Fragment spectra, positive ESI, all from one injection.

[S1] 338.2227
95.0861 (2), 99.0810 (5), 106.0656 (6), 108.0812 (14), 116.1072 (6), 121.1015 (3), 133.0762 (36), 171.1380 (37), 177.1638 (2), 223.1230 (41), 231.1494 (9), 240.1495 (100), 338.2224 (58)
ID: Likely formula C21H27N3O ([M+H]+, ion C21H28N3O+). Class: Benzene and substituted derivatives. Eluted at 8.8 min.
Structure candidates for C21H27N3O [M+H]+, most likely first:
- CCCCCC(=O)NC(=Nc1ccc(C)cc1)Nc1ccc(C)cc1 (in silico): 0.15
- something else: 0.85

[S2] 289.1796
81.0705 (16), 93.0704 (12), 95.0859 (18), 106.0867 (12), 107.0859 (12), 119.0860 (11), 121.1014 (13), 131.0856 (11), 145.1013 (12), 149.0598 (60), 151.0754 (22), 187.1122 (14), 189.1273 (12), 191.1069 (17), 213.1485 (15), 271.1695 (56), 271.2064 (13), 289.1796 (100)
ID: The ion is C18H25O3+. Eluted at 8.9 min.

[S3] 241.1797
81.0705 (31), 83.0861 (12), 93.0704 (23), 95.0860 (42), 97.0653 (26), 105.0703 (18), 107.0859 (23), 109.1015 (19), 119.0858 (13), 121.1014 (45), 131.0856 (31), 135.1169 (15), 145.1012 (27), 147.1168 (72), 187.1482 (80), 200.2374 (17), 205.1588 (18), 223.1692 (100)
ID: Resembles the [M+H]+ spectrum of FA 18:2;O (m/z 297.2424); the precursor differs by -C4H8. So [M+H]+ of C14H24O3. Probably C4H8 fewer (shorter chain); the site is not known. The scaffold is a hypothesis. Eluted at 9.0 min.

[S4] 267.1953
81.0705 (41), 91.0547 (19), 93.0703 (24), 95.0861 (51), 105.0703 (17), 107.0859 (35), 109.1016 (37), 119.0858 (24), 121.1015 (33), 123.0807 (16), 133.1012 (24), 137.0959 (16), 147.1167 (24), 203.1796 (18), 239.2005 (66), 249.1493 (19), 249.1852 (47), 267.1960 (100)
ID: The ion is C16H27O3+. Eluted at 9.2 min.

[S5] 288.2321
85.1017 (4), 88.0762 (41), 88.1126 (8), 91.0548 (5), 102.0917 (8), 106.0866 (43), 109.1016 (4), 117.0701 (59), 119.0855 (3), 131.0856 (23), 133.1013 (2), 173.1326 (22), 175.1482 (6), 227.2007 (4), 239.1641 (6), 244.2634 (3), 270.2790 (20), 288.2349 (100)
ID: The ion is C19H30NO+. Eluted at 9.3 min.

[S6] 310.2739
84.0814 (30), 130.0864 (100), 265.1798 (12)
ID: The ion is C19H36NO2+. Eluted at 9.3 min.

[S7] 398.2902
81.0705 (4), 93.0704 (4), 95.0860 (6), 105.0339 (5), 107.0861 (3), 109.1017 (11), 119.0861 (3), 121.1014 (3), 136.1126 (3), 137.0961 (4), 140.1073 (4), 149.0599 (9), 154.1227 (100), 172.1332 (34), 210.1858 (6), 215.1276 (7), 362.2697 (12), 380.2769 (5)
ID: Likely formula C22H39NO5 ([M+H]+, ion C22H40NO5+). Eluted at 9.4 min.
Structure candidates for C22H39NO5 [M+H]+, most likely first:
- O=C(O)CCCCCCCCCCCC(=O)NCC1(CC(=O)O)CCCCC1 (in silico): 0.10
- something else: 0.90

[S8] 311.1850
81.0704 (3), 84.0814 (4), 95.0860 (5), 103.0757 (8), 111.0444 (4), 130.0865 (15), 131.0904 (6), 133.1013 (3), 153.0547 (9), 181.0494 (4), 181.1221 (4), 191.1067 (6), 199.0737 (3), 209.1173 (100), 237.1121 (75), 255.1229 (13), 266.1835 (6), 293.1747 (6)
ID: Tentative composition C17H27O5+. Eluted at 9.4 min.

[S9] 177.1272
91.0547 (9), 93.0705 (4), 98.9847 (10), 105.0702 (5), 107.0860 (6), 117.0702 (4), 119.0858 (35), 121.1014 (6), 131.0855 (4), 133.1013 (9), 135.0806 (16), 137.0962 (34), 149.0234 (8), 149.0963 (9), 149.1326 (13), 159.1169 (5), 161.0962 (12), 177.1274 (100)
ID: The ion is C12H17O+. Eluted at 9.4 min.

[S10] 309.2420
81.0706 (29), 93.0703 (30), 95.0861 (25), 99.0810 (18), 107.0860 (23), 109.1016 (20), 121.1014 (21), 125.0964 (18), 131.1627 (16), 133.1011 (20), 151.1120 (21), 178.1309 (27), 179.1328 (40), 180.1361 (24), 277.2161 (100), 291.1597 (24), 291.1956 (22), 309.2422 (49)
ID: The ion is C19H33O3+. Eluted at 9.5 min.

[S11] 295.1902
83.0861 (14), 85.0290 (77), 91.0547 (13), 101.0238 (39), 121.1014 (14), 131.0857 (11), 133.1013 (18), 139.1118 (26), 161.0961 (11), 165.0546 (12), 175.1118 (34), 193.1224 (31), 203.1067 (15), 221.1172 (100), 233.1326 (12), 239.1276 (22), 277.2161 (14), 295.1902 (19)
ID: Likely formula C17H26O4 ([M+H]+, ion C17H27O4+). Eluted at 9.5 min.

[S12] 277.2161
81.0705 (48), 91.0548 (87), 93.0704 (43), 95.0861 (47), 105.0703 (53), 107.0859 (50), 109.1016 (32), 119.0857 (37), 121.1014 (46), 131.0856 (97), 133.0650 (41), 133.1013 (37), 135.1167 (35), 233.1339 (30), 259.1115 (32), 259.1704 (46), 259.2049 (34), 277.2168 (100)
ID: The ion is C18H29O2+. Eluted at 9.5 min.

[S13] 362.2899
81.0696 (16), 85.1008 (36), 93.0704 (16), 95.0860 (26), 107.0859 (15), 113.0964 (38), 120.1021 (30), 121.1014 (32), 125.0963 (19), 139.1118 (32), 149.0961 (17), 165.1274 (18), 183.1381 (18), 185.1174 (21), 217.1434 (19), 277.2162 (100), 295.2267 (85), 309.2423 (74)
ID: The ion is C19H40NO5+. Class: Fatty Acyls. Eluted at 9.6 min.

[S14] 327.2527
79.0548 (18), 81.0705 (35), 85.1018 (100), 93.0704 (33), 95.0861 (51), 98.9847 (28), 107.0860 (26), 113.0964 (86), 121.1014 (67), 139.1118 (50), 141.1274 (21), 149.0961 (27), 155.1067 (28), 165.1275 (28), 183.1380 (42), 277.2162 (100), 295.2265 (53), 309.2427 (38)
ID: Likely formula C19H34O4 ([M+H]+, ion C19H35O4+). Class: Fatty Acyls. Eluted at 9.6 min.

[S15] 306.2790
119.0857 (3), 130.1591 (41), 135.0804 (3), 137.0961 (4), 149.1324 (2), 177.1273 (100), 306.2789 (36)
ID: Likely formula C20H35NO ([M+H]+, ion C20H36NO+). Class: Benzene and substituted derivatives. Eluted at 9.6 min.
Structure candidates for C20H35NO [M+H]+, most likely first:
- 2-tert-butyl-6-[(dibutylamino)methyl]-4-methylphenol, CCCCN(CCCC)Cc1cc(C)cc(C(C)(C)C)c1O: 0.34
- 2-tert-butyl-4-[(dibutylamino)methyl]-6-methylphenol, CCCCN(CCCC)Cc1cc(C)c(O)c(C(C)(C)C)c1: 0.04
- something else: 0.62

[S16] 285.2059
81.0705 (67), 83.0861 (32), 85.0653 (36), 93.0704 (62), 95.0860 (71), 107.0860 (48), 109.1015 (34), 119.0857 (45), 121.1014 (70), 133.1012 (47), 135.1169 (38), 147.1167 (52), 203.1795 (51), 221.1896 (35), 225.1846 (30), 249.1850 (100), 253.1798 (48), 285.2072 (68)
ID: Level 3: related to the [M+H]+ ion of 8-hydroxy-8-(3-octyloxiran-2-yl)octanoic acid, CCCCCCCCC1OC1C(O)CCCCCCC(=O)O, with -C2H6 (-30.0470 Da). Likely C16H28O4, observed as [M+H]+. Treat the relationship as a lead only. Eluted at 9.7 min.

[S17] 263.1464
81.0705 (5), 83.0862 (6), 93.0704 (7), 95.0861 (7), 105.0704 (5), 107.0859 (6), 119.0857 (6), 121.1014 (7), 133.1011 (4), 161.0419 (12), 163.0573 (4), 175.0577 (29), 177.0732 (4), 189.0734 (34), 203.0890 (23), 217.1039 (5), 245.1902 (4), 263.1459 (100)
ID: The ion is C16H23OS+. Eluted at 9.7 min.

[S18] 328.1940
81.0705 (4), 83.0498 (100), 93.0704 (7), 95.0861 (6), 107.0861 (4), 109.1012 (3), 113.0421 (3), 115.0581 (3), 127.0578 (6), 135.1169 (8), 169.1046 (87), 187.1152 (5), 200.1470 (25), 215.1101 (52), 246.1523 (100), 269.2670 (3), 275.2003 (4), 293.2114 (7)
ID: The ion is C17H30NO3S+. Eluted at 9.8 min.

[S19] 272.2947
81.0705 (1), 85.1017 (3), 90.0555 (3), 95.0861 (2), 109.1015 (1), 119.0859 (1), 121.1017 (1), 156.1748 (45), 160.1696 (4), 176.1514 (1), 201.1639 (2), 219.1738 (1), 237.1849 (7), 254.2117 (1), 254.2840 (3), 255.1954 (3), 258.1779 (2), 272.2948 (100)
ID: The ion is C17H38NO+. Eluted at 9.8 min.

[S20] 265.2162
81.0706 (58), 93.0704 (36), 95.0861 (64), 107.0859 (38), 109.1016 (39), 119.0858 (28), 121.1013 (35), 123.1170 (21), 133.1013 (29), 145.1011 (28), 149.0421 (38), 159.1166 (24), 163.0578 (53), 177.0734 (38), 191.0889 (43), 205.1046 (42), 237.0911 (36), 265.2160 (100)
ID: The ion is C17H29O2+. Eluted at 9.8 min.

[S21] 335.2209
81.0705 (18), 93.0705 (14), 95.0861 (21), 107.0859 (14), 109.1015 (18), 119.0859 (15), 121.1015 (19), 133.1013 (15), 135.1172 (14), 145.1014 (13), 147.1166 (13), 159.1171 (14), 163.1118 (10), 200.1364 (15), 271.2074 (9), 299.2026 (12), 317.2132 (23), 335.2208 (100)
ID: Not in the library, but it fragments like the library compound (CC1=C(CCC(C)CC(=O)O)C2(C)CCCC(C)(C)C2C(=O)C1) offset by +13.9793 = +O -H2. Formula C20H30O4, [M+H]+. Most simply CH2 oxidized to a carbonyl, position undetermined. The formula is firmer than the structure. Eluted at 9.8 min.

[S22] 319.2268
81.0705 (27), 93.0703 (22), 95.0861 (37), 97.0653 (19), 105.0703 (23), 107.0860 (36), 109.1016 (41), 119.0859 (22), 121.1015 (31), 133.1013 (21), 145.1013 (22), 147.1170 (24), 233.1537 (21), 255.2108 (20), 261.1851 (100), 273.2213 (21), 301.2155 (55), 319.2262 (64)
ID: The ion is C20H31O3+. Eluted at 9.9 min.

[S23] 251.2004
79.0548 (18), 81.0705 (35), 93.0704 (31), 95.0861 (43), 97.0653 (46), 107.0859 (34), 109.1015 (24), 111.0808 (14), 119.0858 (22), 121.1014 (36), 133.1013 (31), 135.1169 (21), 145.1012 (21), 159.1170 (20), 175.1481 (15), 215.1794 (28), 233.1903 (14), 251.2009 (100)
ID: The ion is C16H27O2+. Eluted at 9.9 min.

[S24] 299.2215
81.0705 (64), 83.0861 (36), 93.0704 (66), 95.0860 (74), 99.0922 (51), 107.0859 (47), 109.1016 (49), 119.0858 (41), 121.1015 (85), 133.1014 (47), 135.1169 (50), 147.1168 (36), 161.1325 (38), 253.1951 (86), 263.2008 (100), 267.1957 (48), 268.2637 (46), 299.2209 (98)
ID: The ion is C17H31O4+. Eluted at 9.9 min.

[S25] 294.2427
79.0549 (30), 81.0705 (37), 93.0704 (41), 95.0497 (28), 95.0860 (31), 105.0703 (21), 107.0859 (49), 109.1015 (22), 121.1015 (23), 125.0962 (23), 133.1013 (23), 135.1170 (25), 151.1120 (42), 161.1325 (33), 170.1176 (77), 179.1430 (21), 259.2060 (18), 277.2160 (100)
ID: The ion is C18H32NO2+. Eluted at 10.1 min.

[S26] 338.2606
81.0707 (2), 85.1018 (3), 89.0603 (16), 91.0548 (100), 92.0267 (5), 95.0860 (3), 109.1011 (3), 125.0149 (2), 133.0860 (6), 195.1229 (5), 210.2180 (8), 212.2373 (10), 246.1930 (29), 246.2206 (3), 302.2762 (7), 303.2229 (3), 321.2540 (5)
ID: The ion is C21H37ClN+. Class: Benzene and substituted derivatives. Eluted at 10.1 min.

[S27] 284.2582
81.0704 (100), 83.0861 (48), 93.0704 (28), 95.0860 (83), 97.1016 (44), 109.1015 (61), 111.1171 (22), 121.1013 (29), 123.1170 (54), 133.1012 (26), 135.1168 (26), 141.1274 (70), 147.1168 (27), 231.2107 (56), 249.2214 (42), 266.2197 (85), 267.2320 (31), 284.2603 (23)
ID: The ion is C17H34NO2+. Eluted at 10.2 min.

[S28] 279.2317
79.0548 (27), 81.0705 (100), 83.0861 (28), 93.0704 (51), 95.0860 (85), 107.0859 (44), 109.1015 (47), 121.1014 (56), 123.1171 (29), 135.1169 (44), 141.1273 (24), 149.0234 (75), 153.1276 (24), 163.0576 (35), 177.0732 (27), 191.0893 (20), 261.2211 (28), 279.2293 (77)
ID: The ion is C18H31O2+. Class: Fatty Acyls. Eluted at 10.2 min.

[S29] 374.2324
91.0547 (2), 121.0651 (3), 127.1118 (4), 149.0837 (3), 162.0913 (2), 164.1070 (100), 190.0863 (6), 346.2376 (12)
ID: Tentative composition C22H32NO4+. Eluted at 10.3 min.

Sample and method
Source given for the study: environmental samples
Instrument: Q Exactive
Preparation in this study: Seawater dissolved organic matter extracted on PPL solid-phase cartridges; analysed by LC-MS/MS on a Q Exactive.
Extract: PPL solid phase extraction
Material: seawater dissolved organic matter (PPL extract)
Setting: coastal survey (MBHUI)
Data set: Hawaii SMART and MBHUI coastal survey by LC-MS/MS
